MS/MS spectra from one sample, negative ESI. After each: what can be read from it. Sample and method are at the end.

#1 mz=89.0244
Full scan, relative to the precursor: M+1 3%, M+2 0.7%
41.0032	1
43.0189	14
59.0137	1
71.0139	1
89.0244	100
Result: Ion formula C3H5O3-; adduct and structure open. Elutes at 3.7 min. Energy setting: 30.
Peaks: m/z 41.0032 C2HO- (CH4O2 lost) | m/z 43.0189 C2H3O- (CH2O2 lost) | m/z 59.0137 C2H3O2- (CH2O lost) | m/z 71.0139 C3H3O2- (H2O lost) | m/z 89.0244 C3H5O3- precursor

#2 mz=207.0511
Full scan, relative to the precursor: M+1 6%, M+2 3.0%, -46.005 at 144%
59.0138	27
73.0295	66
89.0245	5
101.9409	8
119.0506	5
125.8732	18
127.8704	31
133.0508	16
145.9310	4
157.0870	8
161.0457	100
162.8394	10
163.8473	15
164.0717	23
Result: Ion formula C7H11O7-; adduct and structure open. Elutes at 3.7 min. Energy setting: 30.
Peaks: m/z 59.0138 C2H3O2- | m/z 73.0295 C3H5O2- | m/z 89.0245 C3H5O3- | m/z 133.0508 C5H9O4- (C2H2O3 lost) | m/z 161.0457 C6H9O5- (CH2O2 lost)

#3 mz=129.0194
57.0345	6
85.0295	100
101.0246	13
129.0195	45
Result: C5H5O4-; most likely C5H6O4 as [M-H]-. No structure assigned. Elutes at 3.7 min. Energy setting: 30.
Possible structures for C5H6O4 [M-H]- (probability): Citraconic acid, CC(=CC(=O)O)C(=O)O 21% | 2-methyl-3,4-dioxobutanoic acid, CC(C(=O)O)C(=O)C=O 7% | O=C1CCC(C(=O)O)O1 4% | 2,5-dioxopentanoic acid, O=CCCC(=O)C(=O)O 4% | something else 64%
Peaks: m/z 57.0345 C3H5O- (C2O3 lost) | m/z 85.0295 C4H5O2- (CO2 lost) | m/z 101.0246 C4H5O3- (CO lost) | m/z 129.0195 C5H5O4- precursor

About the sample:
Source: Lacticaseibacillus casei
Mass spectrometer: Thermo Orbitrap Exploris 120
Study design: Evolved and wild-type Lacticaseibacillus casei were exposed to hydrogen peroxide oxidative stress for 2 hours. Untargeted metabolomics compared the metabolic pathways of the two strains in positive and negative ion modes.
Preparation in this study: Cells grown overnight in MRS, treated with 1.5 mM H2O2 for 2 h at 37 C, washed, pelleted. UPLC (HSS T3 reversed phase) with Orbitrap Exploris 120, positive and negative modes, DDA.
Genotype: evolved strain
Material: bacterial cells
Medium: MRS
Dose: 1.5 mM
Treatment: hydrogen peroxide oxidative stress
Time: 2 hours
Method: negative ion mode, reversed phase
Dataset: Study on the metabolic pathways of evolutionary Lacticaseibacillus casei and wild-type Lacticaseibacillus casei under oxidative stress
